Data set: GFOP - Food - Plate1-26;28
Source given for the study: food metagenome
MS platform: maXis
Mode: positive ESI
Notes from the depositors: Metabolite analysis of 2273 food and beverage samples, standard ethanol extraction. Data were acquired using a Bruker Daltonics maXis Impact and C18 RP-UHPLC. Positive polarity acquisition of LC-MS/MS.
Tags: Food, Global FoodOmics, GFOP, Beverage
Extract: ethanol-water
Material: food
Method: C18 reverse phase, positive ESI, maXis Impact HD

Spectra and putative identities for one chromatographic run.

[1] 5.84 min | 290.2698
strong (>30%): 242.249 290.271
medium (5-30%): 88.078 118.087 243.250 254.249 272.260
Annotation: Ion C16H36NO3+, likely [M+H]+ of C16H35NO3; structure open. Confidence 0.81.
Chance of each structure for C16H35NO3 [M+H]+: N,N-bis(2-hydroxyethyl)dodecan-1-amine oxide, CCCCCCCCCCCC[N+]([O-])(CCO)CCO (0.46); not listed (0.54)
Assigned peaks: 118.087 = C5H12NO2+; 242.249 = C15H32NO+ loss of CH4O2; 254.249 = C16H32NO+ loss of 2 H2O; 272.260 = C16H34NO2+ loss of H2O; 290.271 = precursor

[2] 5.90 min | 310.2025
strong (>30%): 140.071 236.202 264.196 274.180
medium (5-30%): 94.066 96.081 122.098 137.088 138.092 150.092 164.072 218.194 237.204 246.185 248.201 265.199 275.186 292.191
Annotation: Ion formula C17H28NO4+; adduct and structure open. Confidence 0.99.
Assigned peaks: 94.066 = C6H8N+; 96.081 = C6H10N+; 122.098 = C8H12N+; 138.092 = C8H12NO+; 140.071 = C7H10NO2+; 150.092 = C9H12NO+; 164.072 = C9H10NO2+; 236.202 = C15H26NO+ loss of C2H2O3; 246.185 = C16H24NO+ loss of CH2O2 + H2O; 248.201 = C16H26NO+ loss of CH2O3; 264.196 = C16H26NO2+ loss of CH2O2; 274.180 = C17H24NO2+ loss of 2 H2O; 292.191 = C17H26NO3+ loss of H2O

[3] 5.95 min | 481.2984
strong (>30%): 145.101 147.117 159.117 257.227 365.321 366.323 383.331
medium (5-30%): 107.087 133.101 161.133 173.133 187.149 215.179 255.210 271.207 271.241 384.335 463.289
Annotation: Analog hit: CARP toxin | CC(CCCC(CO)COS(=O)(=O)O)C1CCC2C3C(O)CC4CC(O)CCC4(C)C3CC(O)C12C | [M+H-H2O]+ | delta -34.0055 | -H2O2. Ion formula C27H45O5S+. The formula is firmer than the structure.
Assigned peaks: 107.087 = C8H11+; 133.101 = C10H13+; 145.101 = C11H13+; 147.117 = C11H15+; 159.117 = C12H15+; 161.133 = C12H17+; 173.133 = C13H17+; 187.149 = C14H19+; 255.210 = C19H27+; 257.227 = C19H29+; 271.207 = C19H27O+; 383.331 = C27H43O+ loss of H2O4S

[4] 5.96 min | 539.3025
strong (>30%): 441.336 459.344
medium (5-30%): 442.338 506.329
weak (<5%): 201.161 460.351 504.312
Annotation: Ion C27H48NaO7S+, likely [M+Na]+ of C27H48O7S; structure open. Likely class: Steroids and steroid derivatives. Confidence 0.97.
Assigned peaks: 441.336 = C27H46NaO3+ loss of H2O4S; 459.344 = C27H48NaO4+ loss of SO3

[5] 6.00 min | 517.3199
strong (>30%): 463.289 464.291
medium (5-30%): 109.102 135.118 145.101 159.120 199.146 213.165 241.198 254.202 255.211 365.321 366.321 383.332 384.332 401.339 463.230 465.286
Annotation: Ion C27H49O7S+, likely [M+H]+ of C27H48O7S; structure open. Likely class: Steroids and steroid derivatives. Another ion of the same compound would help confirm this. Confidence 0.93.
Assigned peaks: 109.102 = C8H13+; 145.101 = C11H13+; 159.120 = C9H19S+; 213.165 = C16H21+; 241.198 = C15H29S+; 255.211 = C19H27+; 463.289 = C27H43O4S+ loss of 3 H2O

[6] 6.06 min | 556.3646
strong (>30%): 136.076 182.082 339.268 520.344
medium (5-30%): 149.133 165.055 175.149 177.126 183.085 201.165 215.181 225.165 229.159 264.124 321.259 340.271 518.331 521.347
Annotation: Tyr-DCA, CC(CCC(=O)NC(Cc1ccc(O)cc1)C(=O)O)C1CCC2C3CCC4CC(O)CCC4(C)C3CC(O)C12C or a close isomer (C33H49NO6, [M+H]+). Likely class: Steroids and steroid derivatives. Confidence 0.92.
Chance of each structure for C33H49NO6 [M+H]+: Tyr-DCA, CC(CCC(=O)NC(Cc1ccc(O)cc1)C(=O)O)C1CCC2C3CCC4CC(O)CCC4(C)C3CC(O)C12C (0.35); Tyr-CDCA, CC(CCC(=O)NC(Cc1ccc(O)cc1)C(=O)O)C1CCC2C3C(O)CC4CC(O)CCC4(C)C3CCC12C (0.05); not listed (0.60)
Assigned peaks: 136.076 = C8H10NO+; 149.133 = C11H17+; 165.055 = C9H9O3+; 175.149 = C13H19+; 182.082 = C9H12NO3+; 201.165 = C15H21+; 215.181 = C16H23+; 225.165 = C17H21+; 229.159 = C16H21O+; 264.124 = C14H18NO4+; 321.259 = C24H33+; 339.268 = C24H35O+; 520.344 = C33H46NO4+ loss of 2 H2O

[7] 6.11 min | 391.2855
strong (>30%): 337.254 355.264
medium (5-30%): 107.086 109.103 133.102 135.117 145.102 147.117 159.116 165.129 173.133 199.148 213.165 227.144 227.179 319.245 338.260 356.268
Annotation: Ion C24H39O4+, likely [M+H]+ of C24H38O4; structure open. Likely class: Steroids and steroid derivatives. Confidence 0.77.
Chance of each structure for C24H38O4 [M+H]+: 3beta,6beta-Dihydroxychol-4-en-24-oic Acid, CC(CCC(=O)O)C1CCC2C3CC(O)C4=CC(O)CCC4(C)C3CCC12C (0.06); 3beta,7beta-Dihydroxychol-5-en-24-oic Acid, CC(CCC(=O)O)C1CCC2C3C(O)C=C4CC(O)CCC4(C)C3CCC12C (0.06); not listed (0.88)
Assigned peaks: 107.086 = C8H11+; 133.102 = C10H13+; 135.117 = C10H15+; 145.102 = C11H13+; 147.117 = C11H15+; 159.116 = C12H15+; 165.129 = C11H17O+; 173.133 = C13H17+; 199.148 = C15H19+; 213.165 = C16H21+; 337.254 = C24H33O+ loss of 3 H2O; 355.264 = C24H35O2+ loss of 2 H2O

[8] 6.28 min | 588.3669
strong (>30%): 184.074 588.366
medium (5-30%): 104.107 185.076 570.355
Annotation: Lipid PC 22:3 (C30H54NO8P, [M+H]+); chains and positions are not fixed. Confidence 0.94.
Assigned peaks: 104.107 = C5H14NO+; 184.074 = C5H15NO4P+; 570.355 = C30H53NO7P+ loss of H2O; 588.366 = precursor

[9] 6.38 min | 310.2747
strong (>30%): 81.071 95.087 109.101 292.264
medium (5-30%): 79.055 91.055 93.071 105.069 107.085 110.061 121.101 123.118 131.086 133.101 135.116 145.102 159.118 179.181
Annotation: Ion formula C19H36NO2+; adduct and structure open. Confidence 1.00.
Assigned peaks: 79.055 = C6H7+; 81.071 = C6H9+; 91.055 = C7H7+; 93.071 = C7H9+; 95.087 = C7H11+; 105.069 = C8H9+; 107.085 = C8H11+; 109.101 = C8H13+; 110.061 = C6H8NO+; 121.101 = C9H13+; 131.086 = C10H11+; 133.101 = C10H13+; 145.102 = C11H13+; 179.181 = C13H23+; 292.264 = C19H34NO+ loss of H2O

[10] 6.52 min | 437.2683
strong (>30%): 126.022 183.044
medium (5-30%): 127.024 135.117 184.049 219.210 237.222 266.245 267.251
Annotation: Ion C20H41N2O6S+, likely [M+H]+ of C20H40N2O6S; structure open. Likely class: Carboxylic acids and derivatives. Confidence 0.94.
Chance of each structure for C20H40N2O6S [M+H]+: CCCCCCCCCCCCCC(O)CC(=O)NCC(=O)NCCS(=O)(=O)O (in silico) (0.22); not listed (0.78)
Assigned peaks: 126.022 = C2H8NO3S+; 135.117 = C10H15+; 237.222 = C16H29O+

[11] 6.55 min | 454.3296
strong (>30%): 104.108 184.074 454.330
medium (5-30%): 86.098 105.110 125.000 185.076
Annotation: Ion formula C22H49NO6P+; adduct and structure open. Likely class: Glycerophospholipids. Confidence 1.00.
Assigned peaks: 86.098 = C5H12N+; 104.108 = C5H14NO+; 125.000 = C2H6O4P+; 184.074 = C5H15NO4P+; 454.330 = precursor

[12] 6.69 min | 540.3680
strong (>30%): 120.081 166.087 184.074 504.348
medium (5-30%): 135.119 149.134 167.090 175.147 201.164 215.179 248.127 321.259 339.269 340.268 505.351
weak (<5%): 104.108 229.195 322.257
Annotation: [M+H]+ of C33H49NO5. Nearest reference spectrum Phenylalanine conjugated chenodeoxycholic acid, CC(CCC(=O)NC(Cc1ccccc1)C(=O)O)C1CCC2C3C(O)CC4CC(O)CCC4(C)C3CCC12C; the fit is partial, so an isomer is as likely. The spectrum does not separate it from Phe-HDCA (CC(CCC(=O)NC(Cc1ccccc1)C(=O)O)C1CCC2C3CC(O)C4CC(O)CCC4(C)C3CCC12C).
Assigned peaks: 120.081 = C8H10N+; 166.087 = C9H12NO2+; 201.164 = C15H21+; 215.179 = C16H23+; 321.259 = C24H33+; 339.269 = C24H35O+; 504.348 = C33H46NO3+ loss of 2 H2O

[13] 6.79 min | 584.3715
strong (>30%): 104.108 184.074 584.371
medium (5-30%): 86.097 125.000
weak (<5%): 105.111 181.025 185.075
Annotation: [M+H]+ of LPC 23:5, C31H54NO7P (rule-based lipid annotation). The chain is known only by its carbons and double bonds.
Assigned peaks: 86.097 = C5H12N+; 104.108 = C5H14NO+; 125.000 = C2H6O4P+; 184.074 = C5H15NO4P+; 584.371 = precursor

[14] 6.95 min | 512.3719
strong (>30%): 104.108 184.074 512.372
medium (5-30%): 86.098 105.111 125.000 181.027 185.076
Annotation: Ion formula C25H55NO7P+; adduct and structure open. Confidence 0.99.
Assigned peaks: 104.108 = C5H14NO+; 125.000 = C2H6O4P+; 181.027 = C5H10O5P+; 184.074 = C5H15NO4P+; 512.372 = precursor

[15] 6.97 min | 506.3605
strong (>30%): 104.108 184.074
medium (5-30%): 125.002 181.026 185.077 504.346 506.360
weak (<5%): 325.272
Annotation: Lipid LPC O-18:2 (C26H52NO6P, [M+H]+); chains and positions are not fixed. Confidence 0.93.
Assigned peaks: 104.108 = C5H14NO+; 181.026 = C5H10O5P+; 184.074 = C5H15NO4P+; 506.360 = precursor

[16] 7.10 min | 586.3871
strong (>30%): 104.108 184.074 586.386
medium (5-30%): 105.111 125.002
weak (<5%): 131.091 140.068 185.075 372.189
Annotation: Lipid: LPC 23:4 (C31H56NO7P, [M+H]+). Double-bond position and branching are not determined.
Assigned peaks: 104.108 = C5H14NO+; 184.074 = C5H15NO4P+; 586.386 = precursor

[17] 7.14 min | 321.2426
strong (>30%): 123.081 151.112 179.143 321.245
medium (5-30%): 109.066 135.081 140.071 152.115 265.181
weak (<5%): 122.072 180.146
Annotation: Ion formula C20H33O3+; adduct and structure open. Confidence 1.00.
Assigned peaks: 109.066 = C7H9O+; 123.081 = C8H11O+; 135.081 = C9H11O+; 151.112 = C10H15O+; 179.143 = C12H19O+; 265.181 = C16H25O3+ loss of C4H8; 321.245 = precursor

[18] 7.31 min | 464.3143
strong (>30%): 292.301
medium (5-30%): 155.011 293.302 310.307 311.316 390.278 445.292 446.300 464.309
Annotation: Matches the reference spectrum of LPE O-18:2: C23H46NO6P, ion [M+H]+. The chain is known only by its carbons and double bonds.
Assigned peaks: 155.011 = C3H8O5P+; 292.301 = C20H38N+; 390.278 = C20H41NO4P+ loss of C3H6O2

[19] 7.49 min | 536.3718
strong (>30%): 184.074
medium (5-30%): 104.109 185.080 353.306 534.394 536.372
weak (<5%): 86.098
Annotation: LPC 19:1, C27H54NO7P, [M+H]+; lysophosphatidylcholine by its class-specific fragments. The chain is known only by its carbons and double bonds.
Assigned peaks: 184.074 = C5H15NO4P+; 353.306 = C22H41O3+; 536.372 = precursor

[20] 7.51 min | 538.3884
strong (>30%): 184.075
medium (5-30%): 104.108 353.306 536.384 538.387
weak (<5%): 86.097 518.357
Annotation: Fragments are those of a lysophosphatidylcholine. Mass fits LPC 19:0, C27H56NO7P, as [M+H]+.
Assigned peaks: 86.097 = C5H12N+; 104.108 = C5H14NO+; 184.075 = C5H15NO4P+; 353.306 = C22H41O3+

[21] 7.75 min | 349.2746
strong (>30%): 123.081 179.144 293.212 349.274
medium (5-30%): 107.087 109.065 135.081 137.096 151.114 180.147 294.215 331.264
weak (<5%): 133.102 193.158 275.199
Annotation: Ion formula C22H37O3+; adduct and structure open. Confidence 0.99.
Assigned peaks: 107.087 = C8H11+; 109.065 = C7H9O+; 123.081 = C8H11O+; 133.102 = C10H13+; 135.081 = C9H11O+; 137.096 = C9H13O+; 179.144 = C12H19O+; 193.158 = C13H21O+; 293.212 = C18H29O3+ loss of C4H8; 331.264 = C22H35O2+ loss of H2O; 349.274 = precursor

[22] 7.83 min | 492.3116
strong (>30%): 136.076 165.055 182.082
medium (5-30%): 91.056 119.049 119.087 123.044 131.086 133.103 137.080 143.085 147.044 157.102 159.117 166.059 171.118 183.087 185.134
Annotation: FA 22:6 amide of tyrosine, C31H41NO4, [M+H]+ (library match). The chain is known only by its carbons and double bonds.
Assigned peaks: 119.049 = C8H7O+; 123.044 = C7H7O2+; 131.086 = C10H11+; 136.076 = C8H10NO+; 147.044 = C9H7O2+; 157.102 = C12H13+; 159.117 = C12H15+; 165.055 = C9H9O3+; 171.118 = C13H15+; 182.082 = C9H12NO3+; 185.134 = C14H17+

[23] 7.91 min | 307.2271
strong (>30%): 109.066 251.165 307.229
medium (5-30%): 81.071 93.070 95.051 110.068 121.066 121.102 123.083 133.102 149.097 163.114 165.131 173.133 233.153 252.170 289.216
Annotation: Ion formula C19H31O3+; adduct and structure open. Confidence 1.00.
Assigned peaks: 81.071 = C6H9+; 93.070 = C7H9+; 109.066 = C7H9O+; 121.102 = C9H13+; 133.102 = C10H13+; 149.097 = C10H13O+; 173.133 = C13H17+; 251.165 = C15H23O3+ loss of C4H8; 289.216 = C19H29O2+ loss of H2O; 307.229 = precursor

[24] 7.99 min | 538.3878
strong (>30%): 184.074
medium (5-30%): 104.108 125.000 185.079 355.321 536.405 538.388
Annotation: Level 3: LPC 19:0 | C27H56NO7P | [M+H]+. Branching and the place of the chain on the backbone are not determined.
Assigned peaks: 104.108 = C5H14NO+; 125.000 = C2H6O4P+; 184.074 = C5H15NO4P+; 355.321 = C22H43O3+; 538.388 = precursor

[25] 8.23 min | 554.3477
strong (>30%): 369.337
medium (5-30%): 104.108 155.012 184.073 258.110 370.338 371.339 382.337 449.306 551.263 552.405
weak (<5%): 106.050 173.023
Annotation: Ion formula C26H53NO9P+; adduct and structure open. Likely class: Glycerophospholipids. Confidence 1.00.
Assigned peaks: 104.108 = C5H14NO+; 106.050 = C3H8NO3+; 184.073 = C9H12O4+•; 258.110 = C8H21NO6P+; 369.337 = C23H45O3+; 449.306 = C23H46O6P+

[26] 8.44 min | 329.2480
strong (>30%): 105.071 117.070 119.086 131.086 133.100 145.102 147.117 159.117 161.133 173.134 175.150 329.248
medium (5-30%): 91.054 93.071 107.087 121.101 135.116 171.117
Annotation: Ion formula C22H33O2+; adduct and structure open. Confidence 1.00.
Assigned peaks: 91.054 = C7H7+; 93.071 = C7H9+; 105.071 = C8H9+; 107.087 = C8H11+; 117.070 = C9H9+; 119.086 = C9H11+; 121.101 = C9H13+; 131.086 = C10H11+; 145.102 = C11H13+; 147.117 = C11H15+; 159.117 = C12H15+; 161.133 = C12H17+; 171.117 = C13H15+; 173.134 = C13H17+; 329.248 = precursor

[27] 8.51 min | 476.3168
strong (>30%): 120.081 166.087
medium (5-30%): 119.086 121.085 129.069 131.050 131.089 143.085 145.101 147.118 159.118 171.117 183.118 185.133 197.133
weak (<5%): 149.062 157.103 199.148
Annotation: FA 22:6 amide of phenylalanine, C31H41NO3, [M+H]+ (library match). The chain is known only by its carbons and double bonds. Compound class: N-acyl amide.
Assigned peaks: 119.086 = C9H11+; 120.081 = C8H10N+; 129.069 = C10H9+; 131.050 = C9H7O+; 145.101 = C11H13+; 147.118 = C11H15+; 159.118 = C12H15+; 166.087 = C9H12NO2+; 171.117 = C13H15+; 185.133 = C14H17+; 197.133 = C15H17+; 199.148 = C15H19+

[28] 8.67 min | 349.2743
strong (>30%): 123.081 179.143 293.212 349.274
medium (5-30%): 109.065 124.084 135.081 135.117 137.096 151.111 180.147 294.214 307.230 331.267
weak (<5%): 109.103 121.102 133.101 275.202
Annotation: Ion formula C22H37O3+; adduct and structure open. Confidence 0.99.
Assigned peaks: 109.065 = C7H9O+; 121.102 = C9H13+; 123.081 = C8H11O+; 133.101 = C10H13+; 135.081 = C9H11O+; 135.117 = C10H15+; 137.096 = C9H13O+; 179.143 = C12H19O+; 275.202 = C18H27O2+ loss of C4H10O; 293.212 = C18H29O3+ loss of C4H8; 349.274 = precursor

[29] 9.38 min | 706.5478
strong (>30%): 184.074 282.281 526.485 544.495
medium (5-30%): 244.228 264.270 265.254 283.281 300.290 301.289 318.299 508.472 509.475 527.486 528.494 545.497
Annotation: Level 3: related to HexCer 38:0;O4, with -C6H12 (-84.0939 Da). Formula C38H75NO10, [M+H]+. Reads as C6H12 fewer (shorter chain). The formula is firmer than the structure.
Assigned peaks: 244.228 = C14H30NO2+; 264.270 = C18H34N+; 265.254 = C18H33O+; 282.281 = C18H36NO+; 300.290 = C18H38NO2+; 508.472 = C32H62NO3+; 526.485 = C32H64NO4+; 544.495 = C32H66NO5+
